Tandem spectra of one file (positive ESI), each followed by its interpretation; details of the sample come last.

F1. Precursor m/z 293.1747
strong (>30%): 219.1382 [C14H19O2+ (loss of C3H6O2)]
medium (5-30%): 163.0754 [C10H11O2+] 233.1538 [C15H21O2+ (loss of C2H4O2)] 261.1485 [C16H21O3+ (loss of CH4O)] 293.1749 [precursor]
weak (<5%): 135.0805
-> C17H25O4+; most likely C17H24O4 as [M+H]+. No structure assigned. Retention time: 10.5 min.

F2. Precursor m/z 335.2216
strong (>30%): 219.1382 [C14H19O2+]
medium (5-30%): 75.0444 [C3H7O2+] 81.0701 [C6H9+] 85.0650 [C5H9O+] 93.0700 [C7H9+] 95.0856 [C7H11+] 105.0698 [C8H9+] 107.0855 [C8H11+] 109.1011 [C8H13+] 119.0856 [C9H11+] 121.1013 [C9H13+] 123.0802 [C8H11O+] 131.0855 [C10H11+] 133.1012 135.1167 [C10H15+] 145.1011 147.1169 [C11H15+] 159.1173 [C12H15+] 173.1326 [C13H17+] 175.1116 [C12H15O+] 205.1220 [C13H17O2+] 271.1698 [C18H23O2+ (loss of C2H8O2)] 275.2009 [C18H27O2+ (loss of C2H4O2)] 285.1844 [C19H25O2+ (loss of CH6O2)] 303.1969 317.2107 [C20H29O3+ (loss of H2O)] 317.2474 335.2253 [precursor]
-> Ion formula C20H31O4+; adduct and structure open. Retention time: 10.7 min.

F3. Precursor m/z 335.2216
strong (>30%): 81.0701 [C6H9+] 93.0700 [C7H9+] 95.0855 [C7H11+] 105.0700 [C8H9+] 107.0856 [C8H11+] 109.0648 [C7H9O+] 109.1013 [C8H13+] 119.0856 [C9H11+] 121.1010 [C9H13+] 133.1011 135.0802 145.1012 147.1169 [C11H15+] 159.1170 [C12H15+] 191.1433 [C13H19O+] 211.1483 219.1380 [C14H19O2+] 271.1692 [C18H23O2+ (loss of C2H8O2)] 275.2009 [C18H27O2+ (loss of C2H4O2)] 285.1859 [C19H25O2+ (loss of CH6O2)] 303.1954 [C19H27O3+ (loss of CH4O)] 317.2111 [C20H29O3+ (loss of H2O)] 335.2231 [precursor]
medium (5-30%): 137.0958 [C9H13O+] 149.0964 [C10H13O+] 161.0961 [C11H13O+] 225.1646 [C17H21+] 243.1736 [C17H23O+ (loss of C3H8O3)]
-> Ion formula C20H31O4+; adduct and structure open. Retention time: 10.6 min.

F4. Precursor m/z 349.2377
strong (>30%): 275.2003 [C18H27O2+ (loss of C3H6O2)] 317.2108 [C20H29O3+ (loss of CH4O)] 349.2372 [precursor]
medium (5-30%): 81.0701 [C6H9+] 93.0698 [C7H9+] 95.0856 [C7H11+] 107.0857 [C8H11+] 109.1014 [C8H13+] 119.0853 [C9H11+] 121.1012 [C9H13+] 123.1170 [C9H15+] 133.1012 135.0806 135.1169 [C10H15+] 145.1015 147.1168 [C11H15+] 149.0963 [C10H13O+] 159.1171 [C12H15+] 171.1166 [C13H15+] 173.1323 [C13H17+] 229.1221 257.1544 257.1898 [C18H25O+ (loss of C3H8O3)] 271.2055 [C19H27O+ (loss of C2H6O3)] 291.1958 [C18H27O3+ (loss of C3H6O)] 299.1999 [C20H27O2+ (loss of CH6O2)] 303.2313 [C20H31O2+ (loss of CH2O2)] 331.2275 [C21H31O3+ (loss of H2O)]
-> Ion formula C21H33O4+; adduct and structure open. Retention time: 10.5 min.

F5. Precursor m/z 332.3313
strong (>30%): 91.0543 [C7H7+] 332.3311 [precursor]
medium (5-30%): 240.2686 [C16H34N+ (loss of C7H8)]
-> Ion formula C23H42N+; adduct and structure open. Class: Benzene and substituted derivatives. Retention time: 10.6 min.

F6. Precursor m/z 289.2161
strong (>30%): 147.1168 [C11H15+] 215.1796 [C16H23+ (loss of C3H6O2)] 257.1899 [C18H25O+ (loss of CH4O)] 289.2154 [precursor]
medium (5-30%): 81.0701 [C6H9+] 93.0699 [C7H9+] 95.0855 [C7H11+] 105.0699 [C8H9+] 107.0855 [C8H11+] 109.1011 [C8H13+] 119.0855 [C9H11+] 121.1012 [C9H13+] 131.0856 [C10H11+] 133.1011 135.0803 135.1167 [C10H15+] 145.1013 149.0963 [C10H13O+] 159.1169 [C12H15+] 161.1326 [C12H17+] 167.1066 [C10H15O2+] 173.1326 [C13H17+] 183.1168 213.1639 [C16H21+ (loss of C3H8O2)] 215.1464 229.1592 [C16H21O+ (loss of C3H8O)] 229.1946 [C17H25+ (loss of C2H4O2)] 239.1795 [C18H23+ (loss of CH6O2)]
-> Ion formula C19H29O2+; adduct and structure open. Retention time: 10.6 min.

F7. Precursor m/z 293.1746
strong (>30%): 101.0598 [C5H9O2+] 129.0546 [C6H9O3+] 219.1378 [C14H19O2+ (loss of C3H6O2)] 233.1536 [C15H21O2+ (loss of C2H4O2)] 261.1485 [C16H21O3+ (loss of CH4O)]
medium (5-30%): 81.0701 [C6H9+] 85.0649 [C5H9O+] 95.0855 [C7H11+] 105.0700 [C8H9+] 107.0856 [C8H11+] 109.1014 [C8H13+] 119.0853 [C9H11+] 121.1012 [C9H13+] 123.1169 [C9H15+] 133.1016 135.0805 135.1170 [C10H15+] 145.1012 151.1120 [C10H15O+] 159.1171 [C12H15+] 161.0959 [C11H13O+] 173.1326 [C13H17+] 191.1073 [C12H15O2+] 233.1899 243.1745 261.1842 275.2018 293.1763 [precursor]
-> C17H25O4+; most likely C17H24O4 as [M+H]+. No structure assigned. Retention time: 10.6 min.
Ranked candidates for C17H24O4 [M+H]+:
- COC(=O)CCCC(=O)c1cc(C(C)C)c(OC)cc1C (0.11)
- methyl 5-(4-ethoxy-2,3,6-trimethylphenyl)-5-oxopentanoate, CCOc1cc(C)c(C(=O)CCCC(=O)OC)c(C)c1C (0.06)
- none of these (0.83)

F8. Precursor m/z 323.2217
strong (>30%): 81.0701 [C6H9+] 83.0858 [C6H11+] 85.0649 [C5H9O+] 93.0700 [C7H9+] 95.0857 [C7H11+] 105.0700 [C8H9+] 107.0855 [C8H11+] 109.0648 [C7H9O+] 109.1012 [C8H13+] 119.0857 [C9H11+] 121.1010 [C9H13+] 123.1168 [C9H15+] 129.0698 [C10H9+] 133.1012 135.1169 [C10H15+] 137.0963 [C9H13O+] 139.1125 [C9H15O+] 145.1014 147.1168 [C11H15+] 155.0856 [C12H11+] 157.1013 161.0959 [C11H13O+] 161.1327 [C12H17+] 175.1115 [C12H15O+] 235.0514 273.1852 [C18H25O2+ (loss of CH6O2)] 291.1954 [C18H27O3+ (loss of CH4O)] 305.2109 [C19H29O3+ (loss of H2O)]
-> C19H31O4+; most likely C19H30O4 as [M+H]+. No structure assigned. Retention time: 10.6 min.

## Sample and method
Source given for the study: environmental samples
Instrument: Q Exactive
Material: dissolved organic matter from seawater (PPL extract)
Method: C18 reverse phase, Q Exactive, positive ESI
Extract: solid phase extraction (PPL), methanol
Dataset: Lab ETNP 2017 and 2018
